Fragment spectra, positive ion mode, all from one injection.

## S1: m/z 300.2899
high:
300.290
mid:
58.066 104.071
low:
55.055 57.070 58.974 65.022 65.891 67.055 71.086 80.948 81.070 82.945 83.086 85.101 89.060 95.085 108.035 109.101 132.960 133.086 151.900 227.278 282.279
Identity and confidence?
Ion formula C18H38NO2+; adduct and structure open. (p = 1.00). It comes off at 286 s.
Possible structures (probability): laurcetium, CCCCCCCCCCCC[N+](C)(C)CC(=O)OCC as [M]+ (0.06) | carboxymethyl-dimethyl-tetradecylazanium, CCCCCCCCCCCCCC[N+](C)(C)CC(=O)O as [M+H]+ (0.04) | not listed (0.90)

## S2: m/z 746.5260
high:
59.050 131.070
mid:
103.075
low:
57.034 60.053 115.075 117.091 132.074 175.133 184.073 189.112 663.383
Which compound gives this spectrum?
Ion C36H76NO14+, likely [M+NH4]+ of C36H72O14; structure open. (p = 0.94). It comes off at 286 s.
Possible structures for C36H72O14 [M+NH4]+ (probability): CC(O)COC(C)COC(C)COC(C)COC(C)COC(C)COC(C)COC(C)COC(C)COC(C)COC(C)COCCC(=O)O (0.16) | not listed (0.84)

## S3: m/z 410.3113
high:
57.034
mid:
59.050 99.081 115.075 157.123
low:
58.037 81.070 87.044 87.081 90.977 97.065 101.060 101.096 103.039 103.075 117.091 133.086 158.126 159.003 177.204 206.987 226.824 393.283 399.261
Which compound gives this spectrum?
Ion C20H44NO7+, likely [M+NH4]+ of C20H40O7; structure open. Class: Organooxygen compounds. (p = 0.97). It comes off at 241 s.
Possible structures for C20H40O7 [M+NH4]+ (probability): C=COC(C)COC(C)COC(C)COC(C)COC(C)COC(C)CO (0.05) | C=COCC(C)OCC(C)OCC(C)OCC(C)OCC(C)OCC(C)O (0.04) | C=CCOCC(C)OCC(C)OCC(C)OCC(C)OCC(C)OCCO (in silico) (0.03) | not listed (0.88)

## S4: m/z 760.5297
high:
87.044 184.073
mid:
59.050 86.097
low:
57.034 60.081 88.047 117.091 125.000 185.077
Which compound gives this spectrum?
Lipid: PC O-36:8 (C44H74NO7P, [M+H]+). It comes off at 317 s.

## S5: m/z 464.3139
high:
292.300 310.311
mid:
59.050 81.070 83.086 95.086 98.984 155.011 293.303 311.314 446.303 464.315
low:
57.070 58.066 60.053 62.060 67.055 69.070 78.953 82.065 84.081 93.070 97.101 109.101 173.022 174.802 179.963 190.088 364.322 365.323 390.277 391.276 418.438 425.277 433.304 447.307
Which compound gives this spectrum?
[M+H]+ of C23H46NO6P. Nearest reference: LPE O-18:2; the fit is partial. It comes off at 319 s.

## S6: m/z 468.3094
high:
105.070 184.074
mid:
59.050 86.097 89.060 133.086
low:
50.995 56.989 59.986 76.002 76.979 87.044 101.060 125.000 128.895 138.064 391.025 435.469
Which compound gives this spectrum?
Ion formula C22H47NO7P+; adduct and structure open. (p = 0.99). It comes off at 271 s.

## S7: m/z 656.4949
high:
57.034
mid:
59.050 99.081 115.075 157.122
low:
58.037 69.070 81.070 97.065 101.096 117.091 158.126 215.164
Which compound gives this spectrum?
Ion C33H70NO11+, likely [M+NH4]+ of C33H66O11; structure open. Class: Organooxygen compounds. (p = 0.96). It comes off at 323 s.
Possible structures for C33H66O11 [M+NH4]+ (probability): C=CCOCC(C)OCC(C)OCC(C)OCC(C)OCC(C)OCC(C)OCC(C)OCC(C)OCC(C)OCC(C)O (in silico) (0.10) | C=CCOC(C)COC(C)COC(C)COC(C)COC(C)COC(C)COC(C)COC(C)COC(C)COC(C)CO (in silico) (0.08) | CCC(C)(C)C(=O)OCC(C)OCC(C)OCC(C)OCC(C)OCC(C)OCC(C)OCC(C)OCC(C)OCC(C)O (0.03) | C=CCOCCCOCCCOCCCOCCCOCCCOCCCOCCCOCCCOCCCOCC(C)O (0.03) | not listed (0.76)

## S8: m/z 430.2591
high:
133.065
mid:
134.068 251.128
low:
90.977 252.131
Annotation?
Not annotated. It comes off at 313 s.

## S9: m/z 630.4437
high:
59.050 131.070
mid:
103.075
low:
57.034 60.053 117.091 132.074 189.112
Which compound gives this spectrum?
Ion C30H64NO12+, likely [M+NH4]+ of C30H60O12; structure open. (p = 0.95). It comes off at 257 s.
Possible structures for C30H60O12 [M+NH4]+ (probability): CC(O)COC(C)COC(C)COC(C)COC(C)COC(C)COC(C)COC(C)COC(C)COC(C)C(=O)O (in silico) (0.11) | CC(O)COC(C)COC(C)COC(C)COC(C)COC(C)COC(C)COC(C)COC(C)COCCC(=O)O (0.04) | not listed (0.85)

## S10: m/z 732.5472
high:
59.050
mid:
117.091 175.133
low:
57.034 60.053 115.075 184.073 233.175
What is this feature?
Best structure, with high confidence: PPG (12), CC(O)COC(C)COC(C)COC(C)COC(C)COC(C)COC(C)COC(C)COC(C)COC(C)COC(C)COC(C)CO (C36H74O13, [M+NH4]+). Class: Organooxygen compounds. (p = 0.95). It comes off at 282 s.
Possible structures for C36H74O13 [M+NH4]+ (probability): PPG (12), CC(O)COC(C)COC(C)COC(C)COC(C)COC(C)COC(C)COC(C)COC(C)COC(C)COC(C)COC(C)CO (0.95) | not listed (0.05)

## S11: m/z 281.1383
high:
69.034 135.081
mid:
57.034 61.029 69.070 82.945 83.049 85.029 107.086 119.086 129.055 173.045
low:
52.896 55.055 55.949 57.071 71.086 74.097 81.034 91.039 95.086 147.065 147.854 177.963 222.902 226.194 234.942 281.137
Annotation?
Ion formula C15H21O5+; adduct and structure open. (p = 1.00). It comes off at 279 s.
Possible structures for C15H22O6 [M+H-H2O]+ (probability): Cc1ccc(C2OC(CO)C(O)C(C(O)CO)O2)cc1C (0.27) | Cc1ccc(C2OCC(O)C(C(O)C(O)CO)O2)cc1C (0.09) | Cc1ccc(C2OCC(O)C(C(O)C(O)CO)O2)c(C)c1 (0.07) | not listed (0.57)

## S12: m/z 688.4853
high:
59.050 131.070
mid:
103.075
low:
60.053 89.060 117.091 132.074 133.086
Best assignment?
Ion C33H70NO13+, likely [M+NH4]+ of C33H66O13; structure open. (p = 0.95). It comes off at 273 s.
Possible structures for C33H66O13 [M+NH4]+ (probability): CC(O)COC(C)COC(C)COC(C)COC(C)COC(C)COC(C)COC(C)COC(C)COC(C)COC(C)C(=O)O (in silico) (0.10) | CC(O)COC(C)COC(C)COC(C)COC(C)COC(C)COC(C)COC(C)COC(C)COC(C)COCCC(=O)O (0.08) | not listed (0.82)

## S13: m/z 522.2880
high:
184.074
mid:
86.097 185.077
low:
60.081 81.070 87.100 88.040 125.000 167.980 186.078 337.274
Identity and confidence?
No confident match or formula. It comes off at 291 s.

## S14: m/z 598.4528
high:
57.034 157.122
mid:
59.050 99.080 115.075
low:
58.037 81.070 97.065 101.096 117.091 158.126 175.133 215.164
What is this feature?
Ion C30H64NO10+, likely [M+NH4]+ of C30H60O10; structure open. (p = 0.95). It comes off at 308 s.
Possible structures for C30H60O10 [M+NH4]+ (probability): C=CCOCC(C)OCC(C)OCC(C)OCC(C)OCC(C)OCC(C)OCC(C)OCC(C)OCC(C)O (in silico) (0.18) | C=CCOC(C)COC(C)COC(C)COC(C)COC(C)COC(C)COC(C)COC(C)COC(C)CO (in silico) (0.05) | not listed (0.77)

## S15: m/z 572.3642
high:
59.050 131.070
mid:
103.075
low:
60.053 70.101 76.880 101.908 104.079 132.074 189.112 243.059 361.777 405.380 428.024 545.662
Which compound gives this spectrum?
Ion C26H54NO12+, likely [M+NH4]+ of C26H50O12; structure open. (p = 0.95). It comes off at 239 s.

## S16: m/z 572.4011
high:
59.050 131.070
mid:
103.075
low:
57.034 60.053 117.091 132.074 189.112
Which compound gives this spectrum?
Ion C27H58NO11+, likely [M+NH4]+ of C27H54O11; structure open. (p = 0.99). It comes off at 245 s.
Possible structures for C27H54O11 [M+NH4]+ (probability): CC(O)COC(C)COC(C)COC(C)COC(C)COC(C)COC(C)COC(C)COC(C)C(=O)O (in silico) (0.10) | CC(O)COC(C)COC(C)COC(C)C(=O)OC(C)COC(C)COC(C)COC(C)COC(C)CO (0.08) | CC(O)COC(C)COC(C)COC(C)COC(C)COC(C)COC(C)COC(C)COCCC(=O)O (0.07) | not listed (0.75)

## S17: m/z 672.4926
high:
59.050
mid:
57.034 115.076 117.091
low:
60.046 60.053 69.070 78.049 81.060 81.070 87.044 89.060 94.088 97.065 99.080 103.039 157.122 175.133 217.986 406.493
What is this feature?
Ion C33H70NO12+, likely [M+NH4]+ of C33H66O12; structure open. (p = 0.94). It comes off at 280 s.
Possible structures for C33H66O12 [M+NH4]+ (probability): CC(O)COC(C)COC(C)COC(C)COC(C)COC(C)COC(C)COC(C)COC(C)COC(C)COCC1CO1 (in silico) (0.08) | CC(CO)OCC(C)OCC(C)OCC(C)OCC(C)OCC(C)OCC(C)OCC(C)OCC(C)OCC(C)OCC1CO1 (in silico) (0.03) | not listed (0.89)

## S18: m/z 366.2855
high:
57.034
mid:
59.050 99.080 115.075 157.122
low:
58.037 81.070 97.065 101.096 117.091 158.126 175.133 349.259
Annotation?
Ion C18H40NO6+, likely [M+NH4]+ of C18H36O6; structure open. (p = 0.99). It comes off at 240 s.
Possible structures for C18H36O6 [M+NH4]+ (probability): C=CCOCC(C)OCC(C)OCC(C)OCC(C)OCC(C)O (0.38) | C=CCOC(C)COC(C)COC(C)COC(C)COC(C)CO (0.17) | CC1COC(C)COC(C)COC(C)COC(C)COC(C)CO1 (0.16) | not listed (0.29)

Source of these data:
Source: Homo sapiens
Mass spectrometer: Q Exactive
Material: human milk
Repository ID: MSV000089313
